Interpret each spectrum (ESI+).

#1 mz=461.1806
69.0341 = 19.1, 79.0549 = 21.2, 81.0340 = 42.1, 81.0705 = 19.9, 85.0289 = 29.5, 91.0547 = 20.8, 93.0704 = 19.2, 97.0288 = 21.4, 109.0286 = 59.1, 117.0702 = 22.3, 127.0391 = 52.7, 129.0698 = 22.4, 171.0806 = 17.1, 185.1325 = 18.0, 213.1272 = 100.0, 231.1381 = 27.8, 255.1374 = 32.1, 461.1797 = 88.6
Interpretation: Ion formula C24H29O9+; adduct and structure open. (p = 0.99). Observed at 6.3 min.
Peak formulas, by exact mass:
- m/z 461.1797 C24H29O9+ (precursor)
- m/z 255.1374 C17H19O2+
- m/z 231.1381 C15H19O2+
- m/z 213.1272 C15H17O+
- m/z 185.1325 C14H17+
- m/z 171.0806 C12H11O+
- m/z 129.0698 C10H9+
- m/z 127.0391 C6H7O3+
- m/z 117.0702 C9H9+
- m/z 109.0286 C6H5O2+
- m/z 97.0288 C5H5O2+
- m/z 93.0704 C7H9+
- m/z 91.0547 C7H7+
- m/z 85.0289 C4H5O2+
- m/z 81.0705 C6H9+
- m/z 81.0340 C5H5O+
- m/z 79.0549 C6H7+
- m/z 69.0341 C4H5O+

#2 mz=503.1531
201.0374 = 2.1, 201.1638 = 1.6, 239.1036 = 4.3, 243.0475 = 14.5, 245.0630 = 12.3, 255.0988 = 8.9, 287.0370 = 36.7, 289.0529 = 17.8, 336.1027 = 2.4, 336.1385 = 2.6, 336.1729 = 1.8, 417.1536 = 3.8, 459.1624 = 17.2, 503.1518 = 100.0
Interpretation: Likely formula C23H28O11 ([M+Na]+, ion C23H28NaO11+). (p = 0.97). Observed at 5.6 min.
Peak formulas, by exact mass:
- m/z 503.1518 C23H28NaO11+ (precursor)
- m/z 459.1624 C22H28NaO9+ (loss of CO2)
- m/z 417.1536 C20H26NaO8+ (loss of C3H2O3)
- m/z 289.0529 C9H14NaO9+
- m/z 287.0370 C9H12NaO9+
- m/z 255.0988 C14H16NaO3+
- m/z 245.0630 C8H14NaO7+
- m/z 243.0475 C8H12NaO7+
- m/z 239.1036 C14H16NaO2+
- m/z 201.1638 C15H21+
- m/z 201.0374 C6H10NaO6+

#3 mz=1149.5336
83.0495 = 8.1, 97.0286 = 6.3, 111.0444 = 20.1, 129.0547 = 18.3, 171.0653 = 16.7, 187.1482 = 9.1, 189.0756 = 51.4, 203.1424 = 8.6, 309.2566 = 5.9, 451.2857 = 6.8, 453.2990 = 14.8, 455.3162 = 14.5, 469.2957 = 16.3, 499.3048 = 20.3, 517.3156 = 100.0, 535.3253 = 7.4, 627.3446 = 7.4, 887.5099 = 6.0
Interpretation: Likely formula C54H84O26 ([M+H]+, ion C54H85O26+). Class: Prenol lipids. (p = 0.95). Observed at 5.3 min.
Peak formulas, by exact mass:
- m/z 517.3156 C30H45O7+
- m/z 499.3048 C30H43O6+
- m/z 469.2957 C29H41O5+
- m/z 455.3162 C29H43O4+
- m/z 453.2990 C29H41O4+
- m/z 451.2857 C29H39O4+
- m/z 189.0756 C8H13O5+
- m/z 187.1482 C14H19+
- m/z 171.0653 C8H11O4+
- m/z 129.0547 C6H9O3+
- m/z 111.0444 C6H7O2+
- m/z 97.0286 C5H5O2+
- m/z 83.0495 C5H7O+

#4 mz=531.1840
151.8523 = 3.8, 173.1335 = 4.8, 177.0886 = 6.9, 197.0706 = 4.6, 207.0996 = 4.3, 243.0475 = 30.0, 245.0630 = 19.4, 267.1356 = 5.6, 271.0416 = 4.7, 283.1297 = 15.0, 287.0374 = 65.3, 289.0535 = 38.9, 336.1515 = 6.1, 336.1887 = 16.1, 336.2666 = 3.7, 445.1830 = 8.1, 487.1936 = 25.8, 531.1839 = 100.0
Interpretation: Likely formula C25H32O11 ([M+Na]+, ion C25H32NaO11+). (p = 0.91). Observed at 6.2 min.
Peak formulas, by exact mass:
- m/z 531.1839 C25H32NaO11+ (precursor)
- m/z 487.1936 C24H32NaO9+ (loss of CO2)
- m/z 445.1830 C22H30NaO8+ (loss of C3H2O3)
- m/z 289.0535 C9H14NaO9+
- m/z 287.0374 C9H12NaO9+
- m/z 283.1297 C16H20NaO3+
- m/z 267.1356 C16H20NaO2+
- m/z 245.0630 C8H14NaO7+
- m/z 243.0475 C8H12NaO7+
- m/z 207.0996 C10H16NaO3+
- m/z 177.0886 C9H14NaO2+
- m/z 173.1335 C13H17+

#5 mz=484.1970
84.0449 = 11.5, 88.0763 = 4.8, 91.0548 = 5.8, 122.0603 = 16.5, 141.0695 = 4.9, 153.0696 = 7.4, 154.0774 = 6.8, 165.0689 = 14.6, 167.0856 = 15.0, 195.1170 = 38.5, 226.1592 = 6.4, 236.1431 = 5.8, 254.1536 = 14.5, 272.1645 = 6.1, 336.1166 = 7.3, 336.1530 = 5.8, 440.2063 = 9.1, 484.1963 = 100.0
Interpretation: Formula only (level 4): ion C26H30NO8+; adduct uncertain. Observed at 6.3 min.
Peak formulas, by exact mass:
- m/z 484.1963 C26H30NO8+ (precursor)
- m/z 440.2063 C25H30NO6+ (loss of CO2)
- m/z 336.1530 C25H20O+•
- m/z 336.1166 C24H16O2+•
- m/z 272.1645 C17H22NO2+
- m/z 254.1536 C17H20NO+
- m/z 236.1431 C17H18N+
- m/z 226.1592 C16H20N+
- m/z 195.1170 C15H15+
- m/z 167.0856 C13H11+
- m/z 154.0774 C12H10+•
- m/z 153.0696 C12H9+
- m/z 141.0695 C11H9+
- m/z 122.0603 C7H8NO+
- m/z 91.0548 C7H7+
- m/z 88.0763 C4H10NO+
- m/z 84.0449 C4H6NO+

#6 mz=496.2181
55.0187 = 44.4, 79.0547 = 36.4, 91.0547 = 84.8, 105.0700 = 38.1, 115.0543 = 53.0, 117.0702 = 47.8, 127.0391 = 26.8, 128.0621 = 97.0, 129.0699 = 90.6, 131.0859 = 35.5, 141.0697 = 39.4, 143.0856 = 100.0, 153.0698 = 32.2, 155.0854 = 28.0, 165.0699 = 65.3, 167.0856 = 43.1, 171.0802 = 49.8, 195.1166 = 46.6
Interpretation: Likely formula C24H30O10 ([M+NH4]+, ion C24H34NO10+). (p = 0.99). Observed at 6.3 min.
Peak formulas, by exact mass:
- m/z 195.1166 C15H15+
- m/z 171.0802 C12H11O+
- m/z 167.0856 C13H11+
- m/z 165.0699 C13H9+
- m/z 155.0854 C12H11+
- m/z 153.0698 C12H9+
- m/z 143.0856 C11H11+
- m/z 141.0697 C11H9+
- m/z 131.0859 C10H11+
- m/z 129.0699 C10H9+
- m/z 128.0621 C10H8+•
- m/z 127.0391 C6H7O3+
- m/z 117.0702 C9H9+
- m/z 115.0543 C9H7+
- m/z 105.0700 C8H9+
- m/z 91.0547 C7H7+
- m/z 79.0547 C6H7+
- m/z 55.0187 C3H3O+

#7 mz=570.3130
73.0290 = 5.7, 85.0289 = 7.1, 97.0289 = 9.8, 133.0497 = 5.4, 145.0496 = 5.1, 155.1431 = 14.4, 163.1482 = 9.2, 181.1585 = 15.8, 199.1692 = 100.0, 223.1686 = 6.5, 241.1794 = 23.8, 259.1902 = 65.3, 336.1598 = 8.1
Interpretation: Likely formula C25H44O13 ([M+NH4]+, ion C25H48NO13+). (p = 0.91). Observed at 5.7 min.
Peak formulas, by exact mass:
- m/z 259.1902 C14H27O4+
- m/z 241.1794 C14H25O3+
- m/z 223.1686 C14H23O2+
- m/z 199.1692 C12H23O2+
- m/z 181.1585 C12H21O+
- m/z 163.1482 C12H19+
- m/z 155.1431 C10H19O+
- m/z 145.0496 C6H9O4+
- m/z 133.0497 C5H9O4+
- m/z 97.0289 C5H5O2+
- m/z 85.0289 C4H5O2+
- m/z 73.0290 C3H5O2+

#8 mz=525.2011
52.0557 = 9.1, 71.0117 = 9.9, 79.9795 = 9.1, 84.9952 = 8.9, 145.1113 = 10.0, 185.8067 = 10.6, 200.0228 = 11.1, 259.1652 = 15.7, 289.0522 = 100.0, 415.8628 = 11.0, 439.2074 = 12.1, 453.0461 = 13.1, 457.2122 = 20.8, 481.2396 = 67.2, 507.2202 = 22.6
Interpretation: Not annotated. Observed at 5.6 min.

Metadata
Sample origin: Helianthus tuberosus
Acquired on: Orbitrap Fusion
This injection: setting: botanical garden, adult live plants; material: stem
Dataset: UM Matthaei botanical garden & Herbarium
Keywords: Plant peptides
